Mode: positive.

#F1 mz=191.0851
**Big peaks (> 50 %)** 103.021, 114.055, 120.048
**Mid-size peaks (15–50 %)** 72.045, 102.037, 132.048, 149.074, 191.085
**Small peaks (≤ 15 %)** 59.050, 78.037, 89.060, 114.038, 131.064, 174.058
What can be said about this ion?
Likely formula C7H14N2O2S ([M+H]+, ion C7H15N2O2S+). Observed at 2.4 min.
Assigned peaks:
- 72.045: C3H6NO+
- 78.037: C2H8NS+
- 102.037: C4H8NS+
- 103.021: C4H7OS+
- 114.038: C5H8NS+
- 114.055: C5H8NO2+
- 120.048: C4H10NOS+
- 131.064: C5H11N2S+
- 132.048: C5H10NOS+
- 149.074: C5H13N2OS+
- 174.058: C7H12NO2S+
- 191.085: precursor
Possible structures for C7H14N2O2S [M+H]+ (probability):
- S-[2-(3-aminopropanoylamino)ethyl] ethanethioate, CC(=O)SCCNC(=O)CCN: 0.38
- CC(=O)NCCC(=O)SCCN (in silico): 0.04
- other: 0.58

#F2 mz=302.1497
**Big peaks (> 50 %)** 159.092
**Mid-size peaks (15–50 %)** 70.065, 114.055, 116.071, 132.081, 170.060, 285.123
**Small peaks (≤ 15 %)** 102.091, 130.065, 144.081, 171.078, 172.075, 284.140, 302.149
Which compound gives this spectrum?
Level 3: C16H19N3O3 | [M+H]+ | trp-pro or isomer | NC(Cc1c[nH]c2ccccc12)C(=O)N1CCCC1C(=O)O. Observed at 2.5 min.
Assigned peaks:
- 132.081: C9H10N+
- 144.081: C10H10N+
- 159.092: C10H11N2+
- 170.060: C11H8NO+
- 285.123: C16H17N2O3+
- 302.149: precursor

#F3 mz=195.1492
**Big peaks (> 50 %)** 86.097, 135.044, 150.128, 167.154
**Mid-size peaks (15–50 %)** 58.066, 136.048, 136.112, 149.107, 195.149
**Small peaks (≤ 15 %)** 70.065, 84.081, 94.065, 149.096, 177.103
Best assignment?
Ion formula C11H19N2O+; adduct and structure open. Observed at 2.5 min.
Assigned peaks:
- 58.066: C3H8N+
- 70.065: C4H8N+
- 84.081: C5H10N+
- 86.097: C5H12N+
- 94.065: C6H8N+
- 136.112: C9H14N+
- 149.096: C10H13O+
- 149.107: C9H13N2+
- 150.128: C10H16N+
- 167.154: C10H19N2+
- 195.149: precursor

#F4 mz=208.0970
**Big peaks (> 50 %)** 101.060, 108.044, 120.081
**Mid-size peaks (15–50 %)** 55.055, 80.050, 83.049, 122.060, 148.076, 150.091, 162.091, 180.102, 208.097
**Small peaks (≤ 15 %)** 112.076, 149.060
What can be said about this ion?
Ion formula C11H14NO3+; adduct and structure open. Observed at 2.6 min.
Assigned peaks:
- 55.055: C4H7+
- 80.050: C5H6N+
- 83.049: C5H7O+
- 101.060: C5H9O2+
- 108.044: C6H6NO+
- 112.076: C6H10NO+
- 120.081: C8H10N+
- 122.060: C7H8NO+
- 148.076: C9H10NO+
- 149.060: C9H9O2+
- 150.091: C9H12NO+
- 162.091: C10H12NO+
- 180.102: C10H14NO2+
- 208.097: precursor
Possible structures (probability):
- 5-[2-formyl-5-(hydroxymethyl)pyrrol-1-yl]pentanoic acid, O=Cc1ccc(CO)n1CCCCC(=O)O as [M+H-H2O]+ (in silico): 0.06
- CC(C)C1C(=O)OCc2ccc(C=O)n21 as [M+H]+: 0.06
- CC(CC(=O)O)Cn1c(C=O)ccc1CO as [M+H-H2O]+ (in silico): 0.03
- other: 0.85

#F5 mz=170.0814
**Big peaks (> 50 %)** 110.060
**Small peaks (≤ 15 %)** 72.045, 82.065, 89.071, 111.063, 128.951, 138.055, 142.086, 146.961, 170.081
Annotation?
Ion formula C8H12NO3+; adduct and structure open. Observed at 2.6 min.
Assigned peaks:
- 110.060: C6H8NO+
- 138.055: C7H8NO2+
- 142.086: C7H12NO2+
- 170.081: precursor

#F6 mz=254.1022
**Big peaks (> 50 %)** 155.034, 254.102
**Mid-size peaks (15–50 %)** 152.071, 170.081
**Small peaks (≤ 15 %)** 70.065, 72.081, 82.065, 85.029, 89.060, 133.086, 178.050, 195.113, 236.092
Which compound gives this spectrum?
Likely formula C12H15NO5 ([M+H]+, ion C12H16NO5+). Observed at 2.6 min.
Assigned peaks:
- 89.060: C4H9O2+
- 152.071: C8H10NO2+
- 155.034: C7H7O4+
- 170.081: C8H12NO3+
- 178.050: C9H8NO3+
- 236.092: C12H14NO4+
- 254.102: precursor

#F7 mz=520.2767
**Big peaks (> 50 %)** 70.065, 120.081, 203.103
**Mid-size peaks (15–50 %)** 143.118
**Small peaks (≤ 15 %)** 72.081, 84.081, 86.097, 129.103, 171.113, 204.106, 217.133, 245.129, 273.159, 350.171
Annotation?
Likely formula C25H37N5O7 ([M+H]+, ion C25H38N5O7+). Likely class: Polypeptides. Observed at 2.7 min.
Assigned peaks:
- 70.065: C4H8N+
- 72.081: C4H10N+
- 86.097: C5H12N+
- 120.081: C8H10N+
- 129.103: C6H13N2O+
- 143.118: C7H15N2O+
- 171.113: C8H15N2O2+
- 203.103: C8H15N2O4+
- 217.133: C13H17N2O+
- 245.129: C14H17N2O2+
- 350.171: C17H24N3O5+
Possible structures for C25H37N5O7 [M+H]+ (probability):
- CC(N)C(=O)NC(C(=O)NC(Cc1ccccc1)C(=O)N1CCCC1C(=O)NC(CO)C(=O)O)C(C)C (in silico): 0.14
- other: 0.86

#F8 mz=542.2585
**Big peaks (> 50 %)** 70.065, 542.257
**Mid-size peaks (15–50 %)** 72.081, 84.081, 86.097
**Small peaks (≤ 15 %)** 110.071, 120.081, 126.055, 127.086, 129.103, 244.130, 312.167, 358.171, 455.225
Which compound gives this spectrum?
Likely formula C25H37N5O7 ([M+Na]+, ion C25H37N5NaO7+). This ion alone may not settle the call. Observed at 2.7 min.
Assigned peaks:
- 70.065: C4H8N+
- 72.081: C4H10N+
- 84.081: C5H10N+
- 86.097: C5H12N+
- 110.071: C5H8N3+
- 120.081: C8H10N+
- 126.055: C6H8NO2+
- 127.086: C6H11N2O+
- 129.103: C6H13N2O+
- 312.167: C13H22N5O4+
- 542.257: precursor

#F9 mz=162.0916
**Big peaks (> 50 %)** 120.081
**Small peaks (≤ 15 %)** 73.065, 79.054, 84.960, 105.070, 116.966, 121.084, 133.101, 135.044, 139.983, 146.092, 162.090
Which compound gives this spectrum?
Ion formula C10H12NO+; adduct and structure open. Observed at 2.7 min.
Assigned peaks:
- 73.065: C4H9O+
- 120.081: C8H10N+
- 162.090: precursor

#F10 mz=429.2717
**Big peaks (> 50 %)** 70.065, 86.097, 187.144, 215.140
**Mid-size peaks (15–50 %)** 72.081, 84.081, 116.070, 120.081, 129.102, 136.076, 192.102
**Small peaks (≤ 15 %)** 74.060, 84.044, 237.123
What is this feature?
Ion formula C20H37N4O6+; adduct and structure open. Observed at 2.7 min.
Assigned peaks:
- 70.065: C4H8N+
- 72.081: C4H10N+
- 74.060: C3H8NO+
- 84.044: C4H6NO+
- 84.081: C5H10N+
- 86.097: C5H12N+
- 116.070: C5H10NO2+
- 120.081: C8H10N+
- 129.102: C6H13N2O+
- 136.076: C8H10NO+
- 187.144: C9H19N2O2+
- 192.102: C11H14NO2+
- 215.140: C10H19N2O3+
- 237.123: C12H17N2O3+

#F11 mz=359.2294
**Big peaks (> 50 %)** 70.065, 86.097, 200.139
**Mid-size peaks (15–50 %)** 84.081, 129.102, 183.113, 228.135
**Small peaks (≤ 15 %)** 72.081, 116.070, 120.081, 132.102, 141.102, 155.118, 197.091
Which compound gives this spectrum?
Likely formula C16H30N4O5 ([M+H]+, ion C16H31N4O5+). Observed at 2.7 min.
Assigned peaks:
- 70.065: C4H8N+
- 72.081: C4H10N+
- 84.081: C5H10N+
- 86.097: C5H12N+
- 116.070: C5H10NO2+
- 120.081: C8H10N+
- 129.102: C6H13N2O+
- 132.102: C6H14NO2+
- 141.102: C7H13N2O+
- 155.118: C8H15N2O+
- 183.113: C9H15N2O2+
- 200.139: C9H18N3O2+
- 228.135: C10H18N3O3+

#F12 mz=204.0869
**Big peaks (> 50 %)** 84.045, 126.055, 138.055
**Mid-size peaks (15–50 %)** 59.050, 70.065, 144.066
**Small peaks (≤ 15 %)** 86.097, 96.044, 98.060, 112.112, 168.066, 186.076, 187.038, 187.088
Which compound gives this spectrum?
[M+H-H2O]+ of N-acetylglucosamine (C8H15NO6); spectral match. CC(=O)NC1C(O)OC(CO)C(O)C1O. Observed at 2.7 min.
Assigned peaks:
- 84.045: C4H6NO+
- 96.044: C5H6NO+
- 98.060: C5H8NO+
- 126.055: C6H8NO2+
- 138.055: C7H8NO2+
- 144.066: C6H10NO3+
- 168.066: C8H10NO3+
- 186.076: C8H12NO4+

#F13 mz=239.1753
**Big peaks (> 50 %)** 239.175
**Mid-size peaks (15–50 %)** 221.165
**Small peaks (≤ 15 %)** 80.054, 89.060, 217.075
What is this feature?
Ion formula C13H23N2O2+; adduct and structure open. Observed at 2.8 min.
Assigned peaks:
- 221.165: C13H21N2O+
- 239.175: precursor

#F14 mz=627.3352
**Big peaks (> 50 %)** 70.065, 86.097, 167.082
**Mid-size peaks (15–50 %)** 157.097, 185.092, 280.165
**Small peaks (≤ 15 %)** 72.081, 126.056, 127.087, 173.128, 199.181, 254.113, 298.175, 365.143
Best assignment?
Ion formula C28H47N6O10+; adduct and structure open. Likely class: Carboxylic acids and derivatives. Observed at 2.8 min.
Assigned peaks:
- 70.065: C4H8N+
- 72.081: C4H10N+
- 86.097: C5H12N+
- 126.056: C6H8NO2+
- 127.087: C6H11N2O+
- 157.097: C7H13N2O2+
- 167.082: C8H11N2O2+
- 173.128: C8H17N2O2+
- 185.092: C8H13N2O3+
- 199.181: C11H23N2O+
- 254.113: C11H16N3O4+
- 365.143: C11H21N6O8+

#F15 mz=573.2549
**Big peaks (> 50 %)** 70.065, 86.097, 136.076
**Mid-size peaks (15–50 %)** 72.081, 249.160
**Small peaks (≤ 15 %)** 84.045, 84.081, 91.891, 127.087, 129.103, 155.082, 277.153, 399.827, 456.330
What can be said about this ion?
Likely formula C28H36N4O9 ([M+H]+, ion C28H37N4O9+). Observed at 2.9 min.
Assigned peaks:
- 70.065: C4H8N+
- 72.081: C4H10N+
- 84.045: C4H6NO+
- 84.081: C5H10N+
- 86.097: C5H12N+
- 127.087: C6H11N2O+
- 129.103: C6H13N2O+
- 136.076: C8H10NO+
- 155.082: C7H11N2O2+
- 249.160: C14H21N2O2+

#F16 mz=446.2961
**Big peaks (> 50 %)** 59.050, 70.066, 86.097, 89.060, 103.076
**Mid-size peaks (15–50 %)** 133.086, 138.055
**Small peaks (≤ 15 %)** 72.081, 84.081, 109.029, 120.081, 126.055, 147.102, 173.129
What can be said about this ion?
Ion formula C19H44NO10+; adduct and structure open. Likely class: Organooxygen compounds. Observed at 3.0 min.
Assigned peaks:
- 59.050: C3H7O+
- 89.060: C4H9O2+
- 103.076: C5H11O2+
- 109.029: C6H5O2+
- 133.086: C6H13O3+
- 147.102: C7H15O3+

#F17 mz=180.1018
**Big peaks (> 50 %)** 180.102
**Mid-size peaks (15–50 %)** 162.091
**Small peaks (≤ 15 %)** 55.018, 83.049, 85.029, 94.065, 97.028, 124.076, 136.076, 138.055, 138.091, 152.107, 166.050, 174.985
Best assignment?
Ion formula C10H14NO2+; adduct and structure open. Observed at 3.0 min.
Assigned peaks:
- 55.018: C3H3O+
- 83.049: C5H7O+
- 85.029: C4H5O2+
- 94.065: C6H8N+
- 97.028: C5H5O2+
- 124.076: C7H10NO+
- 136.076: C8H10NO+
- 138.055: C7H8NO2+
- 138.091: C8H12NO+
- 152.107: C9H14NO+
- 162.091: C10H12NO+
- 180.102: precursor
Possible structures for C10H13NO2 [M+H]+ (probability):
- Maltoxazine, O=C1CCC2=C1N1CCCC1OC2: 0.18
- CC(O)=C1CC(=O)C2=C1CCCN2: 0.06
- other: 0.76

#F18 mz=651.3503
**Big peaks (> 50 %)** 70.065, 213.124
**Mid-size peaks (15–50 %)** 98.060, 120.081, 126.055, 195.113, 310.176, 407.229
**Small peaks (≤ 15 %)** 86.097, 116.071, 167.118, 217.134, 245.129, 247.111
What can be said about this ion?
Likely formula C34H46N6O7 ([M+H]+, ion C34H47N6O7+). Observed at 3.0 min.
Assigned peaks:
- 70.065: C4H8N+
- 98.060: C5H8NO+
- 116.071: C5H10NO2+
- 120.081: C8H10N+
- 126.055: C6H8NO2+
- 167.118: C9H15N2O+
- 195.113: C10H15N2O2+
- 213.124: C10H17N2O3+
- 217.134: C13H17N2O+
- 245.129: C14H17N2O2+
- 310.176: C15H24N3O4+
- 407.229: C20H31N4O5+
Possible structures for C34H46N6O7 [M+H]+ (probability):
- NC(Cc1ccccc1)C(=O)N1CCCC1C(=O)N1CCCC1C(=O)N1CCCC1C(=O)N1CCCC1C(=O)N1CCCC1C(=O)O (in silico): 0.15
- other: 0.85

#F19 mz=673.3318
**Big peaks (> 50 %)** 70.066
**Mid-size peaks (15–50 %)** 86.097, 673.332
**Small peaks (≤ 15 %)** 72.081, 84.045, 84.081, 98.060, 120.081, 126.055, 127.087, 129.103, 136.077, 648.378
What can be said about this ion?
Likely formula C34H46N6O7 ([M+Na]+, ion C34H46N6NaO7+). This ion alone may not settle the call. Observed at 3.0 min.
Assigned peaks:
- 70.066: C4H8N+
- 72.081: C4H10N+
- 84.045: C4H6NO+
- 84.081: C5H10N+
- 86.097: C5H12N+
- 98.060: C5H8NO+
- 120.081: C8H10N+
- 126.055: C6H8NO2+
- 127.087: C6H11N2O+
- 129.103: C6H13N2O+
- 136.077: C8H10NO+
- 673.332: precursor

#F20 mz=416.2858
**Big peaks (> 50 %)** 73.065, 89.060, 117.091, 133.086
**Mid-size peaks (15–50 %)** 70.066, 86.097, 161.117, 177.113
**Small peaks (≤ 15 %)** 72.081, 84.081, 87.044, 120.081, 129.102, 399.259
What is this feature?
Ion formula C18H42NO9+; adduct and structure open. Observed at 3.1 min.
Assigned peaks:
- 73.065: C4H9O+
- 89.060: C4H9O2+
- 117.091: C6H13O2+
- 133.086: C6H13O3+
- 161.117: C8H17O3+
- 177.113: C8H17O4+
- 399.259: C18H39O9+

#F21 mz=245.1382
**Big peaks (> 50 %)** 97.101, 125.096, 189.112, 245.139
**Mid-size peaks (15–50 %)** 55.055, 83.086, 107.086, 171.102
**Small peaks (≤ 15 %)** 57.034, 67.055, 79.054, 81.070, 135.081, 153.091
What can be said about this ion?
Ion formula C12H21O5+; adduct and structure open. Observed at 3.1 min.
Assigned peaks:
- 55.055: C4H7+
- 57.034: C3H5O+
- 67.055: C5H7+
- 79.054: C6H7+
- 81.070: C6H9+
- 83.086: C6H11+
- 97.101: C7H13+
- 107.086: C8H11+
- 125.096: C8H13O+
- 135.081: C9H11O+
- 153.091: C9H13O2+
- 171.102: C9H15O3+
- 189.112: C9H17O4+
- 245.139: precursor

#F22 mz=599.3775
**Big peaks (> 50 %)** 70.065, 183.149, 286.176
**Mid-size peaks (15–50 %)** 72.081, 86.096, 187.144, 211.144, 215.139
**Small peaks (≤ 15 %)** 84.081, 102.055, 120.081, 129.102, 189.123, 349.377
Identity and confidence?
Likely formula C28H50N6O8 ([M+H]+, ion C28H51N6O8+). Observed at 3.2 min.
Assigned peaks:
- 70.065: C4H8N+
- 72.081: C4H10N+
- 84.081: C5H10N+
- 86.096: C5H12N+
- 102.055: C4H8NO2+
- 120.081: C8H10N+
- 129.102: C6H13N2O+
- 183.149: C10H19N2O+
- 187.144: C9H19N2O2+
- 189.123: C8H17N2O3+
- 211.144: C11H19N2O2+
- 215.139: C10H19N2O3+
- 286.176: C13H24N3O4+

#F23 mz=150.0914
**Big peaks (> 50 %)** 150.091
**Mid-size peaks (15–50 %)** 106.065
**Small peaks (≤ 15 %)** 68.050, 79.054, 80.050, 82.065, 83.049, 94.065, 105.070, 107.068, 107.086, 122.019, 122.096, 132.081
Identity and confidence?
Ion formula C9H12NO+; adduct and structure open. Observed at 3.2 min.
Assigned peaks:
- 80.050: C5H6N+
- 83.049: C5H7O+
- 106.065: C7H8N+
- 107.086: C8H11+
- 122.096: C8H12N+
- 132.081: C9H10N+
- 150.091: precursor

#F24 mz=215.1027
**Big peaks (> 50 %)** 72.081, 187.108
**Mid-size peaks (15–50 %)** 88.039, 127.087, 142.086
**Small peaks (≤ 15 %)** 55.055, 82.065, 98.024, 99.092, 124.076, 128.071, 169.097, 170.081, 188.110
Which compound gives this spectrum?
Likely formula C9H14N2O4 ([M+H]+, ion C9H15N2O4+). Observed at 3.2 min.
Assigned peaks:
- 55.055: C4H7+
- 72.081: C4H10N+
- 82.065: C5H8N+
- 88.039: C3H6NO2+
- 98.024: C4H4NO2+
- 124.076: C7H10NO+
- 127.087: C6H11N2O+
- 128.071: C6H10NO2+
- 142.086: C7H12NO2+
- 169.097: C8H13N2O2+
- 170.081: C8H12NO3+
- 187.108: C8H15N2O3+
Possible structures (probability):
- Cairomycin A, CC(C)C1NC(=O)C(CC(=O)O)NC1=O as [M+H]+: 0.06
- Aspartyl-Valine, CC(C)C(NC(=O)C(N)CC(=O)O)C(=O)O as [M+H-H2O]+: 0.06
- other: 0.88

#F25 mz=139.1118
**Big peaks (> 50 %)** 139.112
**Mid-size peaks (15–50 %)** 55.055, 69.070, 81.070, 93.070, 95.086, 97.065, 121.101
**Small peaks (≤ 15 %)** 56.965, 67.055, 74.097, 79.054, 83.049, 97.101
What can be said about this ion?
Ion formula C9H15O+; adduct and structure open. Observed at 3.3 min.
Assigned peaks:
- 55.055: C4H7+
- 67.055: C5H7+
- 69.070: C5H9+
- 79.054: C6H7+
- 81.070: C6H9+
- 83.049: C5H7O+
- 93.070: C7H9+
- 95.086: C7H11+
- 97.065: C6H9O+
- 97.101: C7H13+
- 121.101: C9H13+
- 139.112: precursor

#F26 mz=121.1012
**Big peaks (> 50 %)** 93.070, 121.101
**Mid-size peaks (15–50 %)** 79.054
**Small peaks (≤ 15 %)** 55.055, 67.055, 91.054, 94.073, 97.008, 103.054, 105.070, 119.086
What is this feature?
Ion formula C9H13+; adduct and structure open. Observed at 3.3 min.
Assigned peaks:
- 55.055: C4H7+
- 67.055: C5H7+
- 79.054: C6H7+
- 91.054: C7H7+
- 93.070: C7H9+
- 105.070: C8H9+
- 121.101: precursor

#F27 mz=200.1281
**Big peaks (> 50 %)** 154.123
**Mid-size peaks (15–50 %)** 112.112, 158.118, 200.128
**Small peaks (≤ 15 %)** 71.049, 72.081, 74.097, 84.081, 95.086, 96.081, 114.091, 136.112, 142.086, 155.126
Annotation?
Likely formula C10H17NO3 ([M+H]+, ion C10H18NO3+). Observed at 3.3 min.
Assigned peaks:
- 71.049: C4H7O+
- 72.081: C4H10N+
- 74.097: C4H12N+
- 95.086: C7H11+
- 96.081: C6H10N+
- 112.112: C7H14N+
- 136.112: C9H14N+
- 154.123: C9H16NO+
- 158.118: C8H16NO2+
- 200.128: precursor
Possible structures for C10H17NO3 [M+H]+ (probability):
- 3-methyl-2-[[(Z)-4-oxopent-2-en-2-yl]amino]butanoic acid, CC(=O)C=C(C)NC(C(=O)O)C(C)C: 0.45
- other: 0.55

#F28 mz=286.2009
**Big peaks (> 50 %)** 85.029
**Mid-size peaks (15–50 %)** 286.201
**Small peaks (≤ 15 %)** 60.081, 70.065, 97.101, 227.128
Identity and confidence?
acylcarnitine; CAR 8:1; C15H27NO4; [M+H]+. Observed at 3.4 min.
Assigned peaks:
- 60.081: C3H10N+
- 85.029: C4H5O2+
- 97.101: C7H13+
- 227.128: C12H19O4+
- 286.201: precursor

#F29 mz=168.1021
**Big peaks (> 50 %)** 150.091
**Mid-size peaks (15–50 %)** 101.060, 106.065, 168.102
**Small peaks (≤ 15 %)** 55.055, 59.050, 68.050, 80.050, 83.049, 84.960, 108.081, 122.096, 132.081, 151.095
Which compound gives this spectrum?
Likely formula C9H13NO2 ([M+H]+, ion C9H14NO2+). Observed at 3.5 min.
Assigned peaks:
- 55.055: C4H7+
- 68.050: C4H6N+
- 83.049: C5H7O+
- 101.060: C5H9O2+
- 106.065: C7H8N+
- 108.081: C7H10N+
- 122.096: C8H12N+
- 132.081: C9H10N+
- 150.091: C9H12NO+
- 168.102: precursor
Possible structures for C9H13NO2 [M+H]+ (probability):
- 5-pyrrol-1-ylpentanoic acid, O=C(O)CCCCn1cccc1: 0.45
- 3-methyl-4-(1H-pyrrol-2-yl)butanoic acid, CC(CC(=O)O)Cc1ccc[nH]1: 0.07
- 3-methyl-4-(1H-pyrrol-3-yl)butanoic acid, CC(CC(=O)O)Cc1cc[nH]c1: 0.05
- 3-methyl-4-pyrrol-1-ylbutanoic acid, CC(CC(=O)O)Cn1cccc1: 0.04
- other: 0.39

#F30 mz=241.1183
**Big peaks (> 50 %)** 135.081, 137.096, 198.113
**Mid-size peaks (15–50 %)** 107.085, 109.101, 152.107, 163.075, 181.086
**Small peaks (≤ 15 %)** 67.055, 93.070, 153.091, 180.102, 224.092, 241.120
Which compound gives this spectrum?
Likely formula C11H16N2O4 ([M+H]+, ion C11H17N2O4+). Observed at 3.5 min.
Assigned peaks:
- 67.055: C5H7+
- 93.070: C7H9+
- 107.085: C8H11+
- 109.101: C8H13+
- 135.081: C9H11O+
- 137.096: C9H13O+
- 152.107: C9H14NO+
- 153.091: C9H13O2+
- 163.075: C10H11O2+
- 180.102: C10H14NO2+
- 181.086: C10H13O3+
- 198.113: C10H16NO3+
- 224.092: C11H14NO4+
- 241.120: precursor
Possible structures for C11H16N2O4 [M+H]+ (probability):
- CC1=C(C)CC(C(=O)O)(C(=O)NC(N)=O)CC1: 0.08
- CC12CCC(C(=O)NC(N)=O)(OC1=O)C2(C)C (in silico): 0.06
- other: 0.86

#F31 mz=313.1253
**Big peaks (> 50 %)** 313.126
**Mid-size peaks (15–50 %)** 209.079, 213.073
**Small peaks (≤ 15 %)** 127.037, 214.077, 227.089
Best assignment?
Likely formula C13H22O7 ([M+Na]+, ion C13H22NaO7+). Observed at 3.5 min.
Assigned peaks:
- 127.037: C4H8NaO3+
- 209.079: C9H14NaO4+
- 213.073: C8H14NaO5+
- 227.089: C9H16NaO5+
- 313.126: precursor
Possible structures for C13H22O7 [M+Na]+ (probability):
- COC(=O)CC(C)OC(=O)CC(C)OC(=O)CC(C)O: 0.13
- other: 0.87

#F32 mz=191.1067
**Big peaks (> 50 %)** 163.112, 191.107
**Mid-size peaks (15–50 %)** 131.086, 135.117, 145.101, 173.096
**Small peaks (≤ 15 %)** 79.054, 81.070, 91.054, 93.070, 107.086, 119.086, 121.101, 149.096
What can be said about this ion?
Ion formula C12H15O2+; adduct and structure open. Observed at 3.5 min.
Assigned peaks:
- 79.054: C6H7+
- 81.070: C6H9+
- 91.054: C7H7+
- 93.070: C7H9+
- 107.086: C8H11+
- 119.086: C9H11+
- 121.101: C9H13+
- 131.086: C10H11+
- 135.117: C10H15+
- 145.101: C11H13+
- 149.096: C10H13O+
- 163.112: C11H15O+
- 173.096: C12H13O+
- 191.107: precursor
Possible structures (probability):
- CCC=Cc1oc(O)c2c1CCC=C2 as [M+H]+: 0.09
- O=C1CC2CCC(=O)C2CC=CCCO1 as [M+H-H2O]+: 0.05
- O=C(O)CCCCCCC1=CC=CC1=O as [M+H-H2O]+ (in silico): 0.04
- other: 0.82

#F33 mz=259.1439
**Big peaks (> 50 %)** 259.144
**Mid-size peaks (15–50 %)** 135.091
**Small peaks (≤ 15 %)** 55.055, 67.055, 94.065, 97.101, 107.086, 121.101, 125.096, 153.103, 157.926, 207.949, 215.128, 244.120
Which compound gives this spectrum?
Likely formula C15H18N2O2 ([M+H]+, ion C15H19N2O2+). Observed at 3.5 min.
Assigned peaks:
- 55.055: C4H7+
- 67.055: C5H7+
- 94.065: C6H8N+
- 97.101: C7H13+
- 107.086: C8H11+
- 121.101: C9H13+
- 125.096: C8H13O+
- 135.091: C8H11N2+
- 153.103: C8H13N2O+
- 244.120: C14H16N2O2+•
- 259.144: precursor
Possible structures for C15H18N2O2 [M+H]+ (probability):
- COc1cc(Cc2nc(C)c(C)nc2C)ccc1O (in silico): 0.13
- COc1ccc(Cc2nc(C)c(C)nc2C)cc1O (in silico): 0.04
- other: 0.83

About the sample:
Species: Homo sapiens
Instrument: Q Exactive
Material: saliva
Extract: 80% methanol
Time: waking
Study: SEED - Saliva Dataset
Keywords: saliva, human, SEED
Repository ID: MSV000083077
